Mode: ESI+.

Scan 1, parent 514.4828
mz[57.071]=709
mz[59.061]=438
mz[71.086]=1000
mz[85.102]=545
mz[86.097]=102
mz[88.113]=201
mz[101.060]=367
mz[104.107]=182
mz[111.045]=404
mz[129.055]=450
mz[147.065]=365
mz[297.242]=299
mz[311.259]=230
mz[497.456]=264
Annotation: Composition C31H64NO4+; not identified further. Class: Fatty Acyls. (p = 1.00). Elutes at 4.2 min.
Peaks: 57.071: C4H9+ | 71.086: C5H11+ | 85.102: C6H13+ | 101.060: C5H9O2+ | 111.045: C6H7O2+ | 129.055: C6H9O3+ | 147.065: C6H11O4+ | 497.456: C31H61O4+ (loss of NH3)

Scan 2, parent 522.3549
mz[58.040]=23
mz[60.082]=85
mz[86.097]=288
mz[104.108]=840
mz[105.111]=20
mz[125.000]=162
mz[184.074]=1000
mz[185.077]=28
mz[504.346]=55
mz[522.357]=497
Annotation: lysophosphatidylcholine; LPC 18:1; C26H52NO7P; [M+H]+. Elutes at 4.1 min.
Peaks: 60.082: C3H10N+ | 86.097: C5H12N+ | 104.108: C5H14NO+ | 125.000: C2H6O4P+ | 504.346: C26H51NO6P+ (loss of H2O) | 522.357: C26H53NO7P+ precursor

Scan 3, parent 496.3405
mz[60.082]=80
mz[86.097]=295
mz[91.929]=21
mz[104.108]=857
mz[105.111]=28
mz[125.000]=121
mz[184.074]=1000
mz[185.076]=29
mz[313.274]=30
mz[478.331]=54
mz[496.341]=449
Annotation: Fragments are those of a lysophosphatidylcholine. Mass fits LPC 16:0, C24H50NO7P, as [M+H]+. Elutes at 4.0 min.
Peaks: 60.082: C3H10N+ | 86.097: C5H12N+ | 104.108: C5H14NO+ | 125.000: C2H6O4P+ | 478.331: C24H49NO6P+ (loss of H2O) | 496.341: C24H51NO7P+ precursor

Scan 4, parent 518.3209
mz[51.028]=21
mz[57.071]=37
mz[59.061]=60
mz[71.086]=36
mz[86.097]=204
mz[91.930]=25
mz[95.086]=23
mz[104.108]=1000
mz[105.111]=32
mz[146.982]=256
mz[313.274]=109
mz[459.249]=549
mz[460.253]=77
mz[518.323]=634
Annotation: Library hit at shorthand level: LPC 16:0 | C24H50NO7P | [M+Na]+. Elutes at 4.2 min.
Peaks: 57.071: C4H9+ | 71.086: C5H11+ | 86.097: C5H12N+ | 95.086: C7H11+ | 104.108: C5H14NO+ | 146.982: C2H5NaO4P+ | 313.274: C19H37O3+ | 459.249: C21H41NaO7P+ (loss of C3H9N) | 518.323: C24H50NNaO7P+ precursor

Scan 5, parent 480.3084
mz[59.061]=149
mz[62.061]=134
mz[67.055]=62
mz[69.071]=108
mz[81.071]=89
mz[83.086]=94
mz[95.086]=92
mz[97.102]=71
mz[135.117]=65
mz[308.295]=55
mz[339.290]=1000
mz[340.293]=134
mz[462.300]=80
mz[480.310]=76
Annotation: Lipid: LPE 18:1 (C23H46NO7P, [M+H]+). Elutes at 4.1 min.
Peaks: 62.061: C2H8NO+ | 67.055: C5H7+ | 69.071: C5H9+ | 81.071: C6H9+ | 83.086: C6H11+ | 95.086: C7H11+ | 97.102: C7H13+ | 135.117: C10H15+ | 308.295: C20H38NO+ (loss of C3H9O6P) | 339.290: C21H39O3+ (loss of C2H8NO4P) | 462.300: C23H45NO6P+ (loss of H2O) | 480.310: C23H47NO7P+ precursor

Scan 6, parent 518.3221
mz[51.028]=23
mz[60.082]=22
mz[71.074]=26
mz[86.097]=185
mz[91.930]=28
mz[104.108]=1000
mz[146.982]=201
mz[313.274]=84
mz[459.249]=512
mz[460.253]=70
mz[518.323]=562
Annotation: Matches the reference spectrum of LPC 16:0: C24H50NO7P, ion [M+Na]+. Elutes at 4.1 min.
Peaks: 60.082: C3H10N+ | 86.097: C5H12N+ | 104.108: C5H14NO+ | 146.982: C2H5NaO4P+ | 313.274: C19H37O3+ | 459.249: C21H41NaO7P+ (loss of C3H9N) | 518.323: C24H50NNaO7P+ precursor

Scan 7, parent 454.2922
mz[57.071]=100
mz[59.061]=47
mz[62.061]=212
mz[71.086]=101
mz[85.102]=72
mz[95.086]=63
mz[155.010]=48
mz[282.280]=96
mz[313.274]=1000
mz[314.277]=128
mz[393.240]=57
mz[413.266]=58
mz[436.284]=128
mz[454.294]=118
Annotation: Lipid: LPE 16:0 (C21H44NO7P, [M+H]+). Elutes at 4.0 min.
Peaks: 57.071: C4H9+ | 62.061: C2H8NO+ | 71.086: C5H11+ | 85.102: C6H13+ | 95.086: C7H11+ | 155.010: C3H8O5P+ | 282.280: C18H36NO+ (loss of C3H9O6P) | 313.274: C19H37O3+ (loss of C2H8NO4P) | 393.240: C19H38O6P+ (loss of C2H7NO) | 413.266: C19H42O7P+ (loss of C2H3N) | 436.284: C21H43NO6P+ (loss of H2O) | 454.294: C21H45NO7P+ precursor

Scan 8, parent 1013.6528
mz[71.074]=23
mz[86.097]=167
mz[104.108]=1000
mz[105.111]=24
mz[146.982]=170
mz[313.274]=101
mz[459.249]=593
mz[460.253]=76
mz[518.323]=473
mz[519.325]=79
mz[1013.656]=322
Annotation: Composition C48H100N2NaO14P2+; not identified further. (p = 0.99). Elutes at 4.0 min.
Peaks: 86.097: C5H12N+ | 104.108: C5H14NO+ | 146.982: C2H5NaO4P+ | 1013.656: C48H100N2NaO14P2+ precursor

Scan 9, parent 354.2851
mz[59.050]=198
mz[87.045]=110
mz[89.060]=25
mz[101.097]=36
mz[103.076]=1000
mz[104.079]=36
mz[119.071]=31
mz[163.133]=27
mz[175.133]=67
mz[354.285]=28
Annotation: C17H40NO6+; most likely C17H36O6 as [M+NH4]+. No structure assigned. Class: Organooxygen compounds. (p = 0.95). Elutes at 4.3 min.
Peaks: 59.050: C3H7O+ | 87.045: C4H7O2+ | 103.076: C5H11O2+ | 175.133: C9H19O3+ (loss of C8H21NO3) | 354.285: C17H40NO6+ precursor
Structure candidates for C17H36O6 [M+NH4]+, most likely first: 0.42 CCCCOCCOCCOCOCCOCCOCCCC | 0.58 other

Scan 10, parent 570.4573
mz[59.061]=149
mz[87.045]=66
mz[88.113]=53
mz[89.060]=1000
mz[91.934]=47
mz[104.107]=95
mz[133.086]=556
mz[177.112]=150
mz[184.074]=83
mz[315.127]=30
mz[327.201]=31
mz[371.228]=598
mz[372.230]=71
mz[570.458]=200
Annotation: C29H64NO9+; most likely C29H60O9 as [M+NH4]+. No structure assigned. (p = 0.93). Elutes at 4.1 min.
Peaks: 87.045: C4H7O2+ | 89.060: C4H9O2+ | 133.086: C6H13O3+ | 177.112: C8H17O4+ | 371.228: C16H35O9+ (loss of C13H29N) | 570.458: C29H64NO9+ precursor
Structure candidates for C29H60O9 [M+NH4]+, most likely first: 0.26 CCCCCCCCCCCC(C)OCCOCCOCCOCCOCCOCCOCCOCCO | 0.14 CCCCCCCCCCCCCOCCOCCOCCOCCOCCOCCOCCOCCO | 0.04 CCCCCCCCCCC(CC)OCCOCCOCCOCCOCCOCCOCCOCCO (in silico) | 0.03 CCCCCCC(CCCCCC)OCCOCCOCCOCCOCCOCCOCCOCCO (in silico) | 0.53 other

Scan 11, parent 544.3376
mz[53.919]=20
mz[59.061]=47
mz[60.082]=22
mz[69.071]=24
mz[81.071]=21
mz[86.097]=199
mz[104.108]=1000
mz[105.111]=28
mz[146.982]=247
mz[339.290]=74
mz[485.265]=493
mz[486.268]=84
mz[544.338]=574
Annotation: C26H52NO7P, seen as [M+Na]+: LPC 18:1. Elutes at 4.0 min.
Peaks: 81.071: C6H9+ | 86.097: C5H12N+ | 104.108: C5H14NO+ | 146.982: C2H5NaO4P+ | 485.265: C23H43NaO7P+ (loss of C3H9N) | 544.338: C26H52NNaO7P+ precursor

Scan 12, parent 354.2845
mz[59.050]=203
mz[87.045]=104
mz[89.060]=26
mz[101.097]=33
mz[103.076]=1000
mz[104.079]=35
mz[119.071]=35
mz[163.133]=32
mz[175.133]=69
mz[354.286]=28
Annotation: C17H40NO6+; most likely C17H36O6 as [M+NH4]+. No structure assigned. Class: Organooxygen compounds. (p = 0.95). Elutes at 4.1 min.
Peaks: 59.050: C3H7O+ | 87.045: C4H7O2+ | 103.076: C5H11O2+ | 175.133: C9H19O3+ (loss of C8H21NO3) | 354.286: C17H40NO6+ precursor
Structure candidates for C17H36O6 [M+NH4]+, most likely first: 0.42 CCCCOCCOCCOCOCCOCCOCCCC | 0.58 other

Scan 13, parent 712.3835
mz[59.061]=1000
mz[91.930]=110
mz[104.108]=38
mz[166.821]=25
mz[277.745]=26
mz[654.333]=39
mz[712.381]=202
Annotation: Not annotated. Elutes at 4.1 min.

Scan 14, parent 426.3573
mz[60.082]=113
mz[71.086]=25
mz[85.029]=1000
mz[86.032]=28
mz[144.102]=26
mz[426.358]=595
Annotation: Composition C25H48NO4+; not identified further. Class: Fatty Acyls. (p = 1.00). Elutes at 4.1 min.
Peaks: 60.082: C3H10N+ | 85.029: C4H5O2+ | 426.358: C25H48NO4+ precursor

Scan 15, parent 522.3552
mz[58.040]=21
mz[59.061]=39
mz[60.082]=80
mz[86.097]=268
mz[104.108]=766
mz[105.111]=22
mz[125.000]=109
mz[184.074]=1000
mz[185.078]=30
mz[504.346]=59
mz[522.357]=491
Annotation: [M+H]+ of LPC 18:1, C26H52NO7P (rule-based lipid annotation). Elutes at 4.2 min.
Peaks: 60.082: C3H10N+ | 86.097: C5H12N+ | 104.108: C5H14NO+ | 125.000: C2H6O4P+ | 504.346: C26H51NO6P+ (loss of H2O) | 522.357: C26H53NO7P+ precursor

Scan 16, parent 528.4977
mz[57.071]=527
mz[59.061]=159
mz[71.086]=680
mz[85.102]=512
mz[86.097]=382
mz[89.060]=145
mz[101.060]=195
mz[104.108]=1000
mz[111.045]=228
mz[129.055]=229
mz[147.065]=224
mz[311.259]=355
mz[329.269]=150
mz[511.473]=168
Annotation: Composition C32H66NO4+; not identified further. (p = 0.93). Elutes at 3.9 min.
Peaks: 57.071: C4H9+ | 71.086: C5H11+ | 85.102: C6H13+ | 101.060: C5H9O2+ | 111.045: C6H7O2+ | 129.055: C6H9O3+ | 147.065: C6H11O4+ | 329.269: C19H37O4+ (loss of C13H29N) | 511.473: C32H63O4+ (loss of NH3)

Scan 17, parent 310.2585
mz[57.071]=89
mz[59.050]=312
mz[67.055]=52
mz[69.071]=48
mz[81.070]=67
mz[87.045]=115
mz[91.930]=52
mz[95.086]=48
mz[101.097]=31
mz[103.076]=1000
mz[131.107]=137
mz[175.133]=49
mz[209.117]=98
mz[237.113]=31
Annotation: C15H36NO5+; most likely C15H32O5 as [M+NH4]+. No structure assigned. (p = 0.97). Elutes at 4.1 min.
Peaks: 57.071: C4H9+ | 59.050: C3H7O+ | 67.055: C5H7+ | 69.071: C5H9+ | 81.070: C6H9+ | 87.045: C4H7O2+ | 95.086: C7H11+ | 103.076: C5H11O2+ | 131.107: C7H15O2+ (loss of C8H21NO3)
Structure candidates for C15H32O5 [M+NH4]+, most likely first: 0.19 CCCCOCCOCCOCOCCOCCCC (in silico) | 0.81 other

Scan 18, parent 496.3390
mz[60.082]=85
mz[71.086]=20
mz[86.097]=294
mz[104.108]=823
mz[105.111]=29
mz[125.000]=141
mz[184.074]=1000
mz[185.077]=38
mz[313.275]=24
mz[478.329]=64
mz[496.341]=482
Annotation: Level 3: LPC 16:0 | C24H50NO7P | [M+H]+. Elutes at 4.2 min.
Peaks: 60.082: C3H10N+ | 86.097: C5H12N+ | 104.108: C5H14NO+ | 125.000: C2H6O4P+ | 478.329: C24H49NO6P+ (loss of H2O) | 496.341: C24H51NO7P+ precursor

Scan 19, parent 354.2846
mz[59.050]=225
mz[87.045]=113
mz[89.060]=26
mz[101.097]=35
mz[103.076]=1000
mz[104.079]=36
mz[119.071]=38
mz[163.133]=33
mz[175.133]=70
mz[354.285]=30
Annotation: C17H40NO6+; most likely C17H36O6 as [M+NH4]+. No structure assigned. (p = 0.95). Elutes at 4.0 min.
Peaks: 59.050: C3H7O+ | 87.045: C4H7O2+ | 103.076: C5H11O2+ | 175.133: C9H19O3+ (loss of C8H21NO3) | 354.285: C17H40NO6+ precursor
Structure candidates for C17H36O6 [M+NH4]+, most likely first: 0.42 CCCCOCCOCCOCOCCOCCOCCCC | 0.58 other

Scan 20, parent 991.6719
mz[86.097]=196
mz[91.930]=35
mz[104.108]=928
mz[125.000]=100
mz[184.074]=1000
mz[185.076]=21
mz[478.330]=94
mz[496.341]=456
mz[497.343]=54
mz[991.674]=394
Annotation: Composition C48H101N2O14P2+; not identified further. Class: Glycerophospholipids. (p = 0.98). Elutes at 4.0 min.
Peaks: 86.097: C5H12N+ | 104.108: C5H14NO+ | 125.000: C2H6O4P+ | 478.330: C24H49NO6P+ | 496.341: C24H51NO7P+ | 991.674: C48H101N2O14P2+ precursor

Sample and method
Species: Homo sapiens
Acquired on: Q-Exactive
Preparation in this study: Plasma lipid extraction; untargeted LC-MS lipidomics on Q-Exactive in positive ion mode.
Method: positive mode LC-MS, Q-Exactive
Material: plasma
Clinical group: normal control
Study: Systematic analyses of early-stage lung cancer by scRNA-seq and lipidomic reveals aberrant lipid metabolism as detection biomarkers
